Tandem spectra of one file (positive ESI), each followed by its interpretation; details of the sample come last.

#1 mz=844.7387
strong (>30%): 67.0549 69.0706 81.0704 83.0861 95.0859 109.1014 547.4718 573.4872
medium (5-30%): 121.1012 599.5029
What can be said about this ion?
Lipid: TG 50:4 (C53H94O6, [M+NH4]+). Sum composition; the individual chains are not resolved. RT = 1073 s.
Annotated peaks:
  m/z 67.0549 C5H7+
  m/z 69.0706 C5H9+
  m/z 81.0704 C6H9+
  m/z 83.0861 C6H11+
  m/z 95.0859 C7H11+
  m/z 109.1014 C8H13+
  m/z 121.1012 C9H13+

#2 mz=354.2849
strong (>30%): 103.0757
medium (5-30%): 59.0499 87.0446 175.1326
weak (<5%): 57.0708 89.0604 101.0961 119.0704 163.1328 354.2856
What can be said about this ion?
Ion C17H40NO6+, likely [M+NH4]+ of C17H36O6; structure open. RT = 1082 s.
Annotated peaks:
  m/z 59.0499 C3H7O+
  m/z 87.0446 C4H7O2+
  m/z 103.0757 C5H11O2+
  m/z 175.1326 C9H19O3+
  m/z 354.2856 C17H40NO6+ (precursor)
Structure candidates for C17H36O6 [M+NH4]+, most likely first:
  CCCCOCCOCCOCOCCOCCOCCCC, p=0.42
  other, p=0.58

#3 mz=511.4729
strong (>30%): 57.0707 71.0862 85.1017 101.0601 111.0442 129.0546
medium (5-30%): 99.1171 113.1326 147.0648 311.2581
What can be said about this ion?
The ion is C32H63O4+. Class: Fatty Acyls. RT = 1075 s.
Annotated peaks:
  m/z 57.0707 C4H9+
  m/z 71.0862 C5H11+
  m/z 85.1017 C6H13+
  m/z 99.1171 C7H15+
  m/z 101.0601 C5H9O2+
  m/z 111.0442 C6H7O2+
  m/z 113.1326 C8H17+
  m/z 129.0546 C6H9O3+
  m/z 147.0648 C6H11O4+
  m/z 311.2581 C19H35O3+

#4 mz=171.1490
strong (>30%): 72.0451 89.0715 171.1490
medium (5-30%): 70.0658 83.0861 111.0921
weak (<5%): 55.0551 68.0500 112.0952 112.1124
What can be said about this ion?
Ion C9H19N2O+, likely [M+H]+ of C9H18N2O; structure open. RT = 1082 s.
Annotated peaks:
  m/z 55.0551 C4H7+
  m/z 70.0658 C4H8N+
  m/z 72.0451 C3H6NO+ (loss of C6H13N)
  m/z 83.0861 C6H11+ (loss of C3H8N2O)
  m/z 89.0715 C3H9N2O+ (loss of C6H10)
  m/z 111.0921 C6H11N2+ (loss of C3H8O)
  m/z 171.1490 C9H19N2O+ (precursor)
Structure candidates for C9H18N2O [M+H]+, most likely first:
  3-Cyclohexyl-1,1-dimethylurea, CN(C)C(=O)NC1CCCCC1, p=0.28
  other, p=0.72

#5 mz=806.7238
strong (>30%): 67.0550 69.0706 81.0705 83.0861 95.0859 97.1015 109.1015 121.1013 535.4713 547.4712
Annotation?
Lipid: TG 47:2 (C50H92O6, [M+NH4]+). Sum composition; the individual chains are not resolved. RT = 1080 s.
Annotated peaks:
  m/z 67.0550 C5H7+
  m/z 69.0706 C5H9+
  m/z 81.0705 C6H9+
  m/z 83.0861 C6H11+
  m/z 95.0859 C7H11+
  m/z 97.1015 C7H13+
  m/z 109.1015 C8H13+
  m/z 121.1013 C9H13+

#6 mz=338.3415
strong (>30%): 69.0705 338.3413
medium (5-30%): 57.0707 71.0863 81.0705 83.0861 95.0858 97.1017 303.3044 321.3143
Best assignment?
The ion is C22H44NO+. May be an in-source fragment. RT = 1074 s.
Annotated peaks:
  m/z 57.0707 C4H9+
  m/z 69.0705 C5H9+
  m/z 71.0863 C5H11+
  m/z 81.0705 C6H9+
  m/z 83.0861 C6H11+
  m/z 95.0858 C7H11+
  m/z 97.1017 C7H13+
  m/z 338.3413 C22H44NO+ (precursor)

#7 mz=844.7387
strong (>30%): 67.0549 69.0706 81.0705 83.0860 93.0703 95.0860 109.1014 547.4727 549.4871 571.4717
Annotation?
Lipid: TG 50:4 (C53H94O6, [M+NH4]+). Sum composition; the individual chains are not resolved. RT = 1081 s.
Annotated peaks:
  m/z 67.0549 C5H7+
  m/z 69.0706 C5H9+
  m/z 81.0705 C6H9+
  m/z 83.0860 C6H11+
  m/z 93.0703 C7H9+
  m/z 95.0860 C7H11+
  m/z 109.1014 C8H13+
  m/z 547.4727 C35H63O4+

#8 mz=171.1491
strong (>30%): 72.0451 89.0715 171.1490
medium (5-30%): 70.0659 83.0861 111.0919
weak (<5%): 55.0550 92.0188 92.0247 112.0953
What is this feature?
Ion C9H19N2O+, likely [M+H]+ of C9H18N2O; structure open. RT = 1071 s.
Annotated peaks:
  m/z 55.0550 C4H7+
  m/z 70.0659 C4H8N+
  m/z 72.0451 C3H6NO+ (loss of C6H13N)
  m/z 83.0861 C6H11+ (loss of C3H8N2O)
  m/z 89.0715 C3H9N2O+ (loss of C6H10)
  m/z 111.0919 C6H11N2+ (loss of C3H8O)
  m/z 171.1490 C9H19N2O+ (precursor)
Structure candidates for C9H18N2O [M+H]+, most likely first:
  3-Cyclohexyl-1,1-dimethylurea, CN(C)C(=O)NC1CCCCC1, p=0.28
  other, p=0.72

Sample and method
Source: Homo sapiens
Instrument: Q-Exactive MS
Study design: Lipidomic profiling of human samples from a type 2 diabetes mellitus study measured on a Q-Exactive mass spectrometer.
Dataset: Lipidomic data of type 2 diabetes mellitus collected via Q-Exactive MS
